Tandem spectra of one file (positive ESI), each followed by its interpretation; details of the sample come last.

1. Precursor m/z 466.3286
98.984;2 / 155.010;7 "C3H8O5P+" / 184.074;3 / 294.315;100 "C20H40N+ loss of C3H9O6P" / 295.319;22 / 296.322;2 / 312.327;24 / 313.329;5 / 392.294;6 / 448.319;5 "C23H47NO5P+ loss of H2O" / 466.329;10 "C23H49NO6P+ (precursor)"
Interpretation: C23H49NO6P+; most likely C23H48NO6P as [M+H]+. No structure assigned. Likely class: Glycerophospholipids. (p = 0.98). It comes off at 463 s.
Ranked candidates for C23H48NO6P [M+H]+: CCCCCCCCC=CCCCCCCCCNCCOP(=O)(O)OCC(O)CO (in silico), p=0.09; something else, p=0.91

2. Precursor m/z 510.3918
86.096;14 "C5H12N+" / 98.983;4 "H4O4P+" / 104.107;100 "C5H14NO+" / 105.111;6 / 123.043;2 / 125.000;29 "C2H6O4P+" / 166.062;8 "C5H13NO3P+" / 181.026;2 / 184.073;96 / 185.077;6 / 341.304;18 / 342.311;3 / 492.384;3 / 508.376;8 / 510.391;65 "C26H57NO6P+ (precursor)"
Interpretation: [M+H]+ of LPC O-18:0, C26H56NO6P; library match, given at the level the spectrum supports. (ether lysophosphatidylcholine). It comes off at 471 s.

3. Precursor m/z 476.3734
67.054;5 "C5H7+" / 79.053;6 / 81.069;2 / 85.028;31 "C4H5O2+" / 91.054;4 "C7H7+" / 93.069;9 "C7H9+" / 95.085;17 "C7H11+" / 96.088;4 / 97.063;3 / 104.107;6 "C5H14NO+" / 107.085;9 "C8H11+" / 109.100;7 "C8H13+" / 121.100;10 "C9H13+" / 123.041;5 / 123.082;3 / 123.116;4 "C9H15+" / 125.001;3 / 131.084;2 "C10H11+" / 133.101;3 "C10H13+" / 135.117;11 "C10H15+" / 137.058;3 "C8H9O2+" / 144.101;16 "C7H14NO2+" / 145.101;4 "C11H13+" / 149.133;9 "C11H17+" / 161.134;2 / 163.148;4 "C12H19+" / 184.073;23 / 185.079;2 / 195.139;2 / 197.082;2 / 202.061;2 / 237.108;3 / 306.319;3 / 307.116;3 / 473.404;2 / 476.373;100 "C29H50NO4+ (precursor)"
Interpretation: [M+H]+ of CAR 22:4, C29H49NO4 (rule-based lipid annotation). The chain is known only by its carbons and double bonds. It comes off at 463 s.

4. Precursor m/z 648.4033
97.065;3 / 104.107;14 "C5H14NO+" / 123.042;2 / 184.073;100 / 185.077;4 / 237.111;2 / 255.116;3 / 345.151;2 / 630.385;2 / 648.402;14 "C36H59NO7P+ (precursor)"
Interpretation: [M+H]+ of PC O-28:8, C36H58NO7P (rule-based lipid annotation). Sum composition; the individual chains are not resolved. It comes off at 465 s.

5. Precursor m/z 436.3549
85.028;2 / 86.097;21 "C5H12N+" / 87.099;2 / 95.085;2 / 97.063;2 / 98.985;3 / 104.106;2 / 109.099;1 / 117.067;2 / 123.040;2 / 124.999;70 "C2H6O4P+" / 126.003;2 / 135.078;1 / 143.010;2 / 161.129;1 / 164.080;2 / 166.063;5 "C5H13NO3P+" / 169.086;2 / 179.072;3 / 184.072;69 / 185.075;5 / 193.083;2 / 207.098;1 / 209.078;3 / 221.076;2 / 221.112;2 / 434.293;2 / 436.355;100 "C23H51NO4P+ (precursor)"
Interpretation: C23H51NO4P+; most likely C23H50NO4P as [M+H]+. No structure assigned. (p = 0.92). It comes off at 466 s.
Ranked candidates for C23H50NO4P [M+H]+: 2-[hydroxy(octadecoxy)phosphoryl]oxyethyl-trimethylazanium, CCCCCCCCCCCCCCCCCCOP(=O)([O-])OCC[N+](C)(C)C, p=0.46; something else, p=0.54

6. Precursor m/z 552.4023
86.096;4 "C5H12N+" / 104.107;22 "C5H14NO+" / 124.999;4 "C2H6O4P+" / 152.056;12 / 153.058;3 / 184.073;100 / 185.076;6 / 258.111;4 / 369.337;3 / 534.390;2 / 550.386;4 / 552.402;18 "C28H59NO7P+ (precursor)"
Interpretation: lysophosphatidylcholine; LPC 20:0; C28H58NO7P; [M+H]+. It comes off at 469 s.

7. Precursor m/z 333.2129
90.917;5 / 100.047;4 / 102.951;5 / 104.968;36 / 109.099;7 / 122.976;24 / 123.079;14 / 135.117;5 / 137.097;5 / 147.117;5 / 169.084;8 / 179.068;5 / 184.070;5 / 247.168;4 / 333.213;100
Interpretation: Unassigned. It comes off at 468 s.

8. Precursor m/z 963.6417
184.072;6 / 216.062;5 "C5H15NO6P+" / 310.313;5 / 341.305;73 "C21H41O3+" / 342.309;19 / 343.312;3 / 421.272;8 / 422.277;3 / 464.313;30 / 465.316;9 / 482.324;100 / 483.329;27 / 484.326;4
Interpretation: The ion is C46H97N2O14P2+. Likely class: Glycerophospholipids. (p = 0.95). It comes off at 453 s.

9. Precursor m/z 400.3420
85.028;100 "C4H5O2+" / 86.033;2 / 129.078;2 / 144.101;14 "C7H14NO2+" / 239.237;6 "C16H31O+ loss of C7H15NO3" / 341.269;18 "C20H37O4+ loss of C3H9N" / 342.271;2 / 400.342;76 "C23H46NO4+ (precursor)"
Interpretation: [M+H]+ of CAR 16:0, C23H45NO4 (rule-based lipid annotation). It comes off at 450 s.

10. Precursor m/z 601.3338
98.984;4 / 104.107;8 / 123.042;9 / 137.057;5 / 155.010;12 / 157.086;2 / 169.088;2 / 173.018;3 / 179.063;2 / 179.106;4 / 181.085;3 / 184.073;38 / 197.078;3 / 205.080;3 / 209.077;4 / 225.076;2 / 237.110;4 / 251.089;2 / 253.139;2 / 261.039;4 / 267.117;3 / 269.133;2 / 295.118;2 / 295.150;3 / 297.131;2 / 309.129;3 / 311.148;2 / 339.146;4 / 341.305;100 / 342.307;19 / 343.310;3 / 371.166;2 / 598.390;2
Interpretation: Unknown. It comes off at 449 s.

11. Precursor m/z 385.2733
67.054;14 "C5H7+" / 79.054;60 "C6H7+" / 81.070;35 "C6H9+" / 91.054;100 "C7H7+" / 93.070;66 "C7H9+" / 95.048;11 "C6H7O+" / 95.085;32 "C7H11+" / 103.055;10 "C8H7+" / 105.070;90 "C8H9+" / 107.086;33 "C8H11+" / 109.064;11 "C7H9O+" / 109.100;12 "C8H13+" / 115.054;11 "C9H7+" / 117.070;62 "C9H9+" / 119.085;47 "C9H11+" / 121.101;18 "C9H13+" / 123.042;10 / 123.081;12 "C8H11O+" / 128.062;18 "C10H8+•" / 129.069;33 "C10H9+" / 130.077;10 "C10H10+•" / 131.085;75 "C10H11+" / 133.101;43 "C10H13+" / 135.078;11 / 135.115;9 / 141.070;10 "C11H9+" / 142.076;11 / 143.085;28 "C11H11+" / 145.101;49 "C11H13+" / 147.115;20 "C11H15+" / 157.099;20 / 159.116;15 "C12H15+" / 161.133;12 "C12H17+" / 169.101;13 "C13H13+" / 171.116;10 "C13H15+" / 385.274;33 "C25H37O3+ (precursor)"
Interpretation: The ion is C25H37O3+. (p = 1.00). It comes off at 474 s.

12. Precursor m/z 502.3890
67.054;2 "C5H7+" / 79.053;4 "C6H7+" / 81.070;6 "C6H9+" / 85.028;33 "C4H5O2+" / 91.054;7 "C7H7+" / 93.069;8 "C7H9+" / 95.085;11 "C7H11+" / 105.069;5 "C8H9+" / 107.085;9 "C8H11+" / 109.101;5 "C8H13+" / 119.085;8 "C9H11+" / 120.088;1 / 121.100;6 "C9H13+" / 123.041;2 / 123.080;2 "C8H11O+" / 123.116;2 "C9H15+" / 127.030;1 / 129.075;1 / 131.086;3 "C10H11+" / 133.100;8 / 135.116;6 "C10H15+" / 144.101;11 "C7H14NO2+" / 145.101;4 "C11H13+" / 147.116;6 "C11H15+" / 149.132;3 "C11H17+" / 159.119;2 / 161.131;4 "C12H17+" / 163.148;2 "C12H19+" / 173.133;2 / 175.148;2 "C13H19+" / 184.072;10 / 185.130;1 / 209.077;2 / 237.111;2 "C13H17O4+" / 367.198;2 / 502.389;100 "C31H52NO4+ (precursor)"
Interpretation: The ion is C31H52NO4+. (p = 0.97). It comes off at 477 s.

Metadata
Species named by the depositors: Homo sapiens
MS platform: maXis
Study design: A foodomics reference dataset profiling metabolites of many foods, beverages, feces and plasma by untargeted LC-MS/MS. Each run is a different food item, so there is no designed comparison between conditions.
Material: anchovies
Method: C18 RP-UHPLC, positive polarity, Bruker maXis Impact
Extract: ethanol
Data set: CIAO C18-LC-MS/MS Positive Polarity
